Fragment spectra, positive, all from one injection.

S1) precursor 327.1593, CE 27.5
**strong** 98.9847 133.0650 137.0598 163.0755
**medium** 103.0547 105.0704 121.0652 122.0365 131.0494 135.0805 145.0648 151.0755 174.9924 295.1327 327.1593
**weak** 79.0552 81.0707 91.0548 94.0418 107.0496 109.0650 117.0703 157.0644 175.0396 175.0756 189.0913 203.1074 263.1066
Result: The ion is C20H23O4+.
Possible structures (probability): Secoisolariciresinol, COc1cc(CC(CO)C(CO)Cc2ccc(O)c(OC)c2)ccc1O as [M+H-2H2O]+, p=30%; CC=Cc1cc(OC)c2c(c1)C(C)C(c1ccc(O)c(OC)c1)O2 as [M+H]+, p=5%; other, p=65%
Fragment ions: m/z 91.0548 C7H7+; m/z 103.0547 C8H7+; m/z 105.0704 C8H9+; m/z 121.0652 C8H9O+; m/z 131.0494 C9H7O+; m/z 133.0650 C9H9O+; m/z 135.0805 C9H11O+; m/z 137.0598 C8H9O2+; m/z 145.0648 C10H9O+; m/z 151.0755 C9H11O2+; m/z 163.0755 C10H11O2+; m/z 175.0396 C10H7O3+; m/z 175.0756 C11H11O2+; m/z 263.1066 C18H15O2+ loss of C2H8O2; m/z 295.1327 C19H19O3+ loss of CH4O; m/z 327.1593 C20H23O4+ precursor

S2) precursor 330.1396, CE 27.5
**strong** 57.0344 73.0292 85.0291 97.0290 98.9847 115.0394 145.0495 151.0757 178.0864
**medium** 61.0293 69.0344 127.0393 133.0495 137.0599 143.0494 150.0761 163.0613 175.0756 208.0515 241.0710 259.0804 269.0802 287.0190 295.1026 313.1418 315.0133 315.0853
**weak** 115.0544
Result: The ion is C11H24NO10+.
Fragment ions: m/z 57.0344 C3H5O+; m/z 61.0293 C2H5O2+; m/z 69.0344 C4H5O+; m/z 73.0292 C3H5O2+; m/z 85.0291 C4H5O2+; m/z 97.0290 C5H5O2+; m/z 115.0394 C5H7O3+; m/z 115.0544 C9H7+; m/z 127.0393 C6H7O3+; m/z 133.0495 C5H9O4+; m/z 137.0599 C8H9O2+; m/z 143.0494 C10H7O+; m/z 145.0495 C6H9O4+; m/z 150.0761 C5H12NO4+; m/z 151.0757 C9H11O2+; m/z 163.0613 C6H11O5+; m/z 178.0864 C10H12NO2+; m/z 241.0710 C11H13O6+ loss of H11NO4; m/z 295.1026 C11H19O9+ loss of H2O + NH3

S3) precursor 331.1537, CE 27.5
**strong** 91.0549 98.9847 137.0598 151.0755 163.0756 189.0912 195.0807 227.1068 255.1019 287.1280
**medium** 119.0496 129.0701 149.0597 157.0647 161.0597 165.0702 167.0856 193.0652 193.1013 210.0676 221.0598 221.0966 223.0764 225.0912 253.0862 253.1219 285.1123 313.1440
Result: The ion is C19H23O5+.
Fragment ions: m/z 91.0549 C7H7+; m/z 119.0496 C8H7O+; m/z 129.0701 C10H9+; m/z 137.0598 C8H9O2+; m/z 149.0597 C9H9O2+; m/z 151.0755 C9H11O2+; m/z 157.0647 C11H9O+; m/z 161.0597 C10H9O2+; m/z 163.0756 C10H11O2+; m/z 165.0702 C13H9+; m/z 167.0856 C13H11+; m/z 189.0912 C12H13O2+; m/z 193.1013 C15H13+; m/z 195.0807 C14H11O+; m/z 221.0966 C16H13O+; m/z 225.0912 C15H13O2+; m/z 227.1068 C15H15O2+; m/z 253.0862 C16H13O3+ loss of C3H10O2; m/z 253.1219 C17H17O2+ loss of C2H6O3; m/z 255.1019 C16H15O3+ loss of C3H8O2; m/z 285.1123 C17H17O4+ loss of C2H6O; m/z 287.1280 C17H19O4+ loss of C2H4O; m/z 313.1440 C19H21O4+ loss of H2O

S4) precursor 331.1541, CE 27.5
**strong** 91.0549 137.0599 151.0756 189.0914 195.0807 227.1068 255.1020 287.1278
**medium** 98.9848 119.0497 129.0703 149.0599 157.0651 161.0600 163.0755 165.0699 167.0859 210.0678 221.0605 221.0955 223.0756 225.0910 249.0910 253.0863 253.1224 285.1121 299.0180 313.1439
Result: The ion is C19H23O5+.
Fragment ions: m/z 91.0549 C7H7+; m/z 119.0497 C8H7O+; m/z 129.0703 C10H9+; m/z 137.0599 C8H9O2+; m/z 149.0599 C9H9O2+; m/z 151.0756 C9H11O2+; m/z 157.0651 C11H9O+; m/z 161.0600 C10H9O2+; m/z 163.0755 C10H11O2+; m/z 165.0699 C13H9+; m/z 167.0859 C13H11+; m/z 189.0914 C12H13O2+; m/z 195.0807 C14H11O+; m/z 225.0910 C15H13O2+; m/z 227.1068 C15H15O2+; m/z 249.0910 C17H13O2+ loss of C2H10O3; m/z 253.0863 C16H13O3+ loss of C3H10O2; m/z 253.1224 C17H17O2+ loss of C2H6O3; m/z 255.1020 C16H15O3+ loss of C3H8O2; m/z 285.1121 C17H17O4+ loss of C2H6O; m/z 287.1278 C17H19O4+ loss of C2H4O; m/z 313.1439 C19H21O4+ loss of H2O

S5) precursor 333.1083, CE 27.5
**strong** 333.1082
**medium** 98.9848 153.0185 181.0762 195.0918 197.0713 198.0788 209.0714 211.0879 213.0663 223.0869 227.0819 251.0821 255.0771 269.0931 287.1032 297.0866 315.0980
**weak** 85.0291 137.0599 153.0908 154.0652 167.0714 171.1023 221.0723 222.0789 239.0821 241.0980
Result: Likely formula C16H16N2O6 ([M+H]+, ion C16H17N2O6+).
Fragment ions: m/z 85.0291 C4H5O2+; m/z 137.0599 C8H9O2+; m/z 153.0185 C7H5O4+; m/z 153.0908 C9H13O2+; m/z 154.0652 C11H8N+; m/z 167.0714 C9H11O3+; m/z 181.0762 C12H9N2+; m/z 195.0918 C13H11N2+; m/z 197.0713 C12H9N2O+; m/z 198.0788 C12H10N2O+•; m/z 209.0714 C13H9N2O+; m/z 211.0879 C13H11N2O+; m/z 213.0663 C12H9N2O2+; m/z 221.0723 C14H9N2O+; m/z 222.0789 C14H10N2O+•; m/z 223.0869 C14H11N2O+; m/z 227.0819 C13H11N2O2+; m/z 239.0821 C14H11N2O2+ loss of C2H6O4; m/z 241.0980 C14H13N2O2+ loss of C2H4O4; m/z 251.0821 C15H11N2O2+ loss of CH6O4; m/z 255.0771 C14H11N2O3+ loss of C2H6O3; m/z 269.0931 C15H13N2O3+ loss of CH2O2 + H2O; m/z 287.1032 C15H15N2O4+ loss of CH2O2; m/z 297.0866 C16H13N2O4+ loss of 2 H2O; m/z 315.0980 C16H15N2O5+ loss of H2O; m/z 333.1082 C16H17N2O6+ precursor

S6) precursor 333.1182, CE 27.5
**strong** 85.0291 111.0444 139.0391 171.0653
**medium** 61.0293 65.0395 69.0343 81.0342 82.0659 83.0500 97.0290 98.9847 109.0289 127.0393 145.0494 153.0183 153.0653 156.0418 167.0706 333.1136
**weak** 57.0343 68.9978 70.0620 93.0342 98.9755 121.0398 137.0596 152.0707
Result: Likely formula C14H20O9 ([M+H]+, ion C14H21O9+).
Possible structures for C14H20O9 [M+H]+ (probability): Koaburaside, COc1cc(OC2OC(CO)C(O)C(O)C2O)cc(OC)c1O, p=7%; Leonuriside A, COc1cc(O)cc(OC)c1OC1OC(CO)C(O)C(O)C1O, p=3%; other, p=90%
Fragment ions: m/z 57.0343 C3H5O+; m/z 61.0293 C2H5O2+; m/z 65.0395 C5H5+; m/z 69.0343 C4H5O+; m/z 81.0342 C5H5O+; m/z 83.0500 C5H7O+; m/z 85.0291 C4H5O2+; m/z 93.0342 C6H5O+; m/z 97.0290 C5H5O2+; m/z 109.0289 C6H5O2+; m/z 111.0444 C6H7O2+; m/z 127.0393 C6H7O3+; m/z 137.0596 C8H9O2+; m/z 139.0391 C7H7O3+; m/z 145.0494 C6H9O4+; m/z 153.0183 C7H5O4+; m/z 167.0706 C9H11O3+; m/z 171.0653 C8H11O4+

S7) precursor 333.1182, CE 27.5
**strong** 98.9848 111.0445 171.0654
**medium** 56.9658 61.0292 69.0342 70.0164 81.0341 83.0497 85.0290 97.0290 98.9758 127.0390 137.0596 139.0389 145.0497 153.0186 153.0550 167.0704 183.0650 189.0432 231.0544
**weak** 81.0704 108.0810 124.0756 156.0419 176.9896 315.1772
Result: Likely formula C14H20O9 ([M+H]+, ion C14H21O9+).
Fragment ions: m/z 61.0292 C2H5O2+; m/z 69.0342 C4H5O+; m/z 81.0341 C5H5O+; m/z 81.0704 C6H9+; m/z 83.0497 C5H7O+; m/z 85.0290 C4H5O2+; m/z 97.0290 C5H5O2+; m/z 111.0445 C6H7O2+; m/z 127.0390 C6H7O3+; m/z 137.0596 C8H9O2+; m/z 139.0389 C7H7O3+; m/z 145.0497 C6H9O4+; m/z 153.0186 C7H5O4+; m/z 153.0550 C8H9O3+; m/z 167.0704 C9H11O3+; m/z 171.0654 C8H11O4+; m/z 183.0650 C9H11O4+

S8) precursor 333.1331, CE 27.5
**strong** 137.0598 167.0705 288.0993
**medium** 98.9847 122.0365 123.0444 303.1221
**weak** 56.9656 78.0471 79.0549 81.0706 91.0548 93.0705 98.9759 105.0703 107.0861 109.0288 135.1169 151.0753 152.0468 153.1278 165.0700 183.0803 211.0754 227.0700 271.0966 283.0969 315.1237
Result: The ion is C18H21O6+.
Fragment ions: m/z 123.0444 C7H7O2+; m/z 137.0598 C8H9O2+; m/z 153.1278 C10H17O+; m/z 167.0705 C9H11O3+; m/z 288.0993 C16H16O5+•

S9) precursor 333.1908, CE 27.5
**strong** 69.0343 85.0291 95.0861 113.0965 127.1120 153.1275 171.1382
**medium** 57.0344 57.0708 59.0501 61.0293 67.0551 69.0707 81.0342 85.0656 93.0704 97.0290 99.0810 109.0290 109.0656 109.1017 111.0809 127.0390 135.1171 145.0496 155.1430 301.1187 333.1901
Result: The ion is C16H29O7+.
Fragment ions: m/z 57.0344 C3H5O+; m/z 57.0708 C4H9+; m/z 59.0501 C3H7O+; m/z 61.0293 C2H5O2+; m/z 67.0551 C5H7+; m/z 69.0343 C4H5O+; m/z 69.0707 C5H9+; m/z 81.0342 C5H5O+; m/z 85.0291 C4H5O2+; m/z 85.0656 C5H9O+; m/z 93.0704 C7H9+; m/z 95.0861 C7H11+; m/z 97.0290 C5H5O2+; m/z 99.0810 C6H11O+; m/z 109.0290 C6H5O2+; m/z 109.0656 C7H9O+; m/z 109.1017 C8H13+; m/z 111.0809 C7H11O+; m/z 113.0965 C7H13O+; m/z 127.0390 C6H7O3+; m/z 127.1120 C8H15O+; m/z 135.1171 C10H15+; m/z 145.0496 C6H9O4+; m/z 153.1275 C10H17O+; m/z 155.1430 C10H19O+; m/z 171.1382 C10H19O2+; m/z 333.1901 C16H29O7+ precursor

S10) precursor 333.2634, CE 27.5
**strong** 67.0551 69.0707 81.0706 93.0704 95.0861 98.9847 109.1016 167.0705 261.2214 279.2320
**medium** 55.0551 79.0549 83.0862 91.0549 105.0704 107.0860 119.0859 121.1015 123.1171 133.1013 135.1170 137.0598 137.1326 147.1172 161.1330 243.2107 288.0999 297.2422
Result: Likely formula C18H36O5 ([M+H]+, ion C18H37O5+).
Possible structures for C18H36O5 [M+H]+ (probability): CCCCCC(O)C(O)CC(O)CCCCCCCCC(=O)O (in silico), p=5%; 9,10,13-trihydroxystearic acid, CCCCCC(O)CCC(O)C(O)CCCCCCCC(=O)O, p=4%; 9,12,13-trihydroxyoctadecanoic acid, CCCCCC(O)C(O)CCC(O)CCCCCCCC(=O)O (in silico), p=3%; other, p=88%
Fragment ions: m/z 55.0551 C4H7+; m/z 67.0551 C5H7+; m/z 69.0707 C5H9+; m/z 79.0549 C6H7+; m/z 81.0706 C6H9+; m/z 83.0862 C6H11+; m/z 91.0549 C7H7+; m/z 93.0704 C7H9+; m/z 95.0861 C7H11+; m/z 105.0704 C8H9+; m/z 107.0860 C8H11+; m/z 109.1016 C8H13+; m/z 119.0859 C9H11+; m/z 121.1015 C9H13+; m/z 123.1171 C9H15+; m/z 133.1013 C10H13+; m/z 135.1170 C10H15+; m/z 137.0598 C8H9O2+; m/z 137.1326 C10H17+; m/z 147.1172 C11H15+; m/z 161.1330 C12H17+; m/z 243.2107 C18H27+ loss of H10O5; m/z 261.2214 C18H29O+ loss of H8O4; m/z 279.2320 C18H31O2+ loss of 3 H2O; m/z 297.2422 C18H33O3+ loss of 2 H2O

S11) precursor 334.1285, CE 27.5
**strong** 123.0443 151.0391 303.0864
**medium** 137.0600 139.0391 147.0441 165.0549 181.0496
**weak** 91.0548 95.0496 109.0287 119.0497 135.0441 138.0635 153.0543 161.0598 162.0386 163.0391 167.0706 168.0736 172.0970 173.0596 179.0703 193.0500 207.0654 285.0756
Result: The ion is C17H20NO6+.
Fragment ions: m/z 119.0497 C8H7O+; m/z 123.0443 C7H7O2+; m/z 137.0600 C8H9O2+; m/z 139.0391 C7H7O3+; m/z 147.0441 C9H7O2+; m/z 151.0391 C8H7O3+; m/z 163.0391 C9H7O3+; m/z 165.0549 C9H9O3+; m/z 167.0706 C9H11O3+; m/z 181.0496 C9H9O4+; m/z 193.0500 C10H9O4+; m/z 303.0864 C16H15O6+ loss of CH5N

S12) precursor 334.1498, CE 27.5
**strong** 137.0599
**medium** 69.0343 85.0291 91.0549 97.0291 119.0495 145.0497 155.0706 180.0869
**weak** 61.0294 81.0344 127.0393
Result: Likely formula C14H20O8 ([M+NH4]+, ion C14H24NO8+).
Possible structures for C14H20O8 [M+NH4]+ (probability): 2-Hydroxy-4-(2-hydroxyethyl)phenyl-beta-D-glucopyranoside, OCCc1ccc(OC2OC(CO)C(O)C(O)C2O)c(O)c1, p=20%; Cimidahurinine, OCCc1ccc(O)c(OC2OC(CO)C(O)C(O)C2O)c1, p=9%; other, p=71%
Fragment ions: m/z 69.0343 C4H5O+; m/z 85.0291 C4H5O2+; m/z 91.0549 C7H7+; m/z 97.0291 C5H5O2+; m/z 119.0495 C8H7O+; m/z 127.0393 C6H7O3+; m/z 137.0599 C8H9O2+; m/z 145.0497 C6H9O4+; m/z 155.0706 C8H11O3+; m/z 180.0869 C6H14NO5+

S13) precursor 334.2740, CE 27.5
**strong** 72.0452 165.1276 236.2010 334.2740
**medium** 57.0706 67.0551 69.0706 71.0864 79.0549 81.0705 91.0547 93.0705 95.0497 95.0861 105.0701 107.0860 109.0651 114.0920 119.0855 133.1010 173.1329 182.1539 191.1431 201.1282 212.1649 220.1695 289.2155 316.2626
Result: The ion is C21H36NO2+.
Fragment ions: m/z 57.0706 C4H9+; m/z 67.0551 C5H7+; m/z 69.0706 C5H9+; m/z 71.0864 C5H11+; m/z 72.0452 C3H6NO+; m/z 79.0549 C6H7+; m/z 81.0705 C6H9+; m/z 91.0547 C7H7+; m/z 93.0705 C7H9+; m/z 95.0497 C6H7O+; m/z 95.0861 C7H11+; m/z 105.0701 C8H9+; m/z 107.0860 C8H11+; m/z 109.0651 C7H9O+; m/z 114.0920 C6H12NO+; m/z 119.0855 C9H11+; m/z 133.1010 C10H13+; m/z 165.1276 C11H17O+; m/z 173.1329 C13H17+; m/z 182.1539 C11H20NO+; m/z 191.1431 C13H19O+; m/z 212.1649 C12H22NO2+; m/z 220.1695 C14H22NO+; m/z 236.2010 C15H26NO+ loss of C6H10O; m/z 334.2740 C21H36NO2+ precursor

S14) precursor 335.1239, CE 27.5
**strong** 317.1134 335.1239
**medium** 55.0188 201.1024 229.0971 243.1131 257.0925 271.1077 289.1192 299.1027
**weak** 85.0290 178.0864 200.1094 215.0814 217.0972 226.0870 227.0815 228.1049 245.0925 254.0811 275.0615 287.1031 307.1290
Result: The ion is C16H19N2O6+.
Fragment ions: m/z 55.0188 C3H3O+; m/z 201.1024 C12H13N2O+; m/z 229.0971 C13H13N2O2+; m/z 243.1131 C14H15N2O2+ loss of C2H4O4; m/z 245.0925 C13H13N2O3+ loss of C3H6O3; m/z 257.0925 C14H13N2O3+ loss of C2H6O3; m/z 271.1077 C15H15N2O3+ loss of CH2O2 + H2O; m/z 289.1192 C15H17N2O4+ loss of CH2O2; m/z 299.1027 C16H15N2O4+ loss of 2 H2O; m/z 317.1134 C16H17N2O5+ loss of H2O; m/z 335.1239 C16H19N2O6+ precursor

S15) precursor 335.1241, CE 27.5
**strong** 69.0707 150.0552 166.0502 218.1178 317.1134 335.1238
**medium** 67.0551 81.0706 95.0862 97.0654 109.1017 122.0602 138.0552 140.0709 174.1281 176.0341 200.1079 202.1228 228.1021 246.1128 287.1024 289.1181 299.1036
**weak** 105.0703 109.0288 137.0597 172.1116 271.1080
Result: The ion is C16H19N2O6+.
Fragment ions: m/z 67.0551 C5H7+; m/z 69.0707 C5H9+; m/z 81.0706 C6H9+; m/z 95.0862 C7H11+; m/z 97.0654 C6H9O+; m/z 105.0703 C8H9+; m/z 109.0288 C6H5O2+; m/z 109.1017 C8H13+; m/z 122.0602 C7H8NO+; m/z 137.0597 C8H9O2+; m/z 138.0552 C7H8NO2+; m/z 140.0709 C7H10NO2+; m/z 150.0552 C8H8NO2+; m/z 166.0502 C8H8NO3+; m/z 172.1116 C12H14N+; m/z 174.1281 C12H16N+; m/z 176.0341 C9H6NO3+; m/z 200.1079 C13H14NO+; m/z 202.1228 C13H16NO+; m/z 218.1178 C13H16NO2+; m/z 228.1021 C14H14NO2+; m/z 246.1128 C14H16NO3+ loss of C2H3NO3; m/z 271.1080 C15H15N2O3+ loss of CH2O2 + H2O; m/z 287.1024 C15H15N2O4+ loss of CH4O2; m/z 289.1181 C15H17N2O4+ loss of CH2O2; m/z 299.1036 C16H15N2O4+ loss of 2 H2O; m/z 317.1134 C16H17N2O5+ loss of H2O; m/z 335.1238 C16H19N2O6+ precursor

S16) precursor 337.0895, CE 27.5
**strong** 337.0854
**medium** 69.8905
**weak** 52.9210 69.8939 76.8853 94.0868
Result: No annotation.

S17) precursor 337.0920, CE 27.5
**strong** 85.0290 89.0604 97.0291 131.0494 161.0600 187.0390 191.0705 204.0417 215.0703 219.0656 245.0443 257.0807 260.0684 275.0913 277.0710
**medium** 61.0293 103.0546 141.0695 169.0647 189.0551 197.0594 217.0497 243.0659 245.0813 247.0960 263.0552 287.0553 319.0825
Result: The ion is C16H17O8+.
Fragment ions: m/z 61.0293 C2H5O2+; m/z 85.0290 C4H5O2+; m/z 89.0604 C4H9O2+; m/z 97.0291 C5H5O2+; m/z 103.0546 C8H7+; m/z 131.0494 C9H7O+; m/z 141.0695 C11H9+; m/z 161.0600 C10H9O2+; m/z 169.0647 C12H9O+; m/z 187.0390 C11H7O3+; m/z 189.0551 C11H9O3+; m/z 191.0705 C11H11O3+; m/z 197.0594 C13H9O2+; m/z 204.0417 C11H8O4+•; m/z 215.0703 C13H11O3+; m/z 217.0497 C12H9O4+; m/z 219.0656 C12H11O4+; m/z 243.0659 C14H11O4+ loss of C2H6O4; m/z 245.0443 C13H9O5+ loss of C3H8O3; m/z 245.0813 C14H13O4+ loss of C2H4O4; m/z 247.0960 C14H15O4+ loss of C2H2O4; m/z 257.0807 C15H13O4+ loss of CH4O4; m/z 260.0684 C14H12O5+•; m/z 263.0552 C13H11O6+ loss of C3H6O2; m/z 275.0913 C15H15O5+ loss of CH2O3; m/z 277.0710 C14H13O6+ loss of C2H4O2; m/z 287.0553 C15H11O6+ loss of CH6O2; m/z 319.0825 C16H15O7+ loss of H2O

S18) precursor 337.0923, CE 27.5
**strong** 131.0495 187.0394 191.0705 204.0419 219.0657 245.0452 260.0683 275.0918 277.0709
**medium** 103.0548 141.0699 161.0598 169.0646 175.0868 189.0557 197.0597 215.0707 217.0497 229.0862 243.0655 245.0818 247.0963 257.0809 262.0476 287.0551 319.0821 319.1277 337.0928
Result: The ion is C16H17O8+.
Fragment ions: m/z 103.0548 C8H7+; m/z 131.0495 C9H7O+; m/z 141.0699 C11H9+; m/z 161.0598 C10H9O2+; m/z 169.0646 C12H9O+; m/z 187.0394 C11H7O3+; m/z 189.0557 C11H9O3+; m/z 191.0705 C11H11O3+; m/z 197.0597 C13H9O2+; m/z 204.0419 C11H8O4+•; m/z 215.0707 C13H11O3+; m/z 217.0497 C12H9O4+; m/z 219.0657 C12H11O4+; m/z 229.0862 C14H13O3+; m/z 243.0655 C14H11O4+ loss of C2H6O4; m/z 245.0452 C13H9O5+ loss of C3H8O3; m/z 245.0818 C14H13O4+ loss of C2H4O4; m/z 247.0963 C14H15O4+ loss of C2H2O4; m/z 257.0809 C15H13O4+ loss of CH4O4; m/z 260.0683 C14H12O5+•; m/z 262.0476 C13H10O6+•; m/z 275.0918 C15H15O5+ loss of CH2O3; m/z 277.0709 C14H13O6+ loss of C2H4O2; m/z 287.0551 C15H11O6+ loss of CH6O2; m/z 319.0821 C16H15O7+ loss of H2O; m/z 337.0928 C16H17O8+ precursor

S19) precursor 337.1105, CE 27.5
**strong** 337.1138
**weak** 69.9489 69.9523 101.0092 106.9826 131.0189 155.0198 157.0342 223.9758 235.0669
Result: Not annotated.

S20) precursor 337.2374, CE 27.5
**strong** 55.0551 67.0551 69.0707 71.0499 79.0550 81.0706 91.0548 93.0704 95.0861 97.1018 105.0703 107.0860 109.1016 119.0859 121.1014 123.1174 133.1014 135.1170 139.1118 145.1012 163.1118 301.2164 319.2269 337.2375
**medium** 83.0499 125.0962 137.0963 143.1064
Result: The ion is C20H33O4+.
Fragment ions: m/z 55.0551 C4H7+; m/z 67.0551 C5H7+; m/z 69.0707 C5H9+; m/z 71.0499 C4H7O+; m/z 79.0550 C6H7+; m/z 81.0706 C6H9+; m/z 83.0499 C5H7O+; m/z 91.0548 C7H7+; m/z 93.0704 C7H9+; m/z 95.0861 C7H11+; m/z 97.1018 C7H13+; m/z 105.0703 C8H9+; m/z 107.0860 C8H11+; m/z 109.1016 C8H13+; m/z 119.0859 C9H11+; m/z 121.1014 C9H13+; m/z 123.1174 C9H15+; m/z 125.0962 C8H13O+; m/z 133.1014 C10H13+; m/z 135.1170 C10H15+; m/z 137.0963 C9H13O+; m/z 139.1118 C9H15O+; m/z 143.1064 C8H15O2+; m/z 145.1012 C11H13+; m/z 163.1118 C11H15O+; m/z 301.2164 C20H29O2+ loss of 2 H2O; m/z 319.2269 C20H31O3+ loss of H2O; m/z 337.2375 C20H33O4+ precursor

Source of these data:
Species named by the depositors: Camellia sinensis
Instrument: Q Exactive
Dataset: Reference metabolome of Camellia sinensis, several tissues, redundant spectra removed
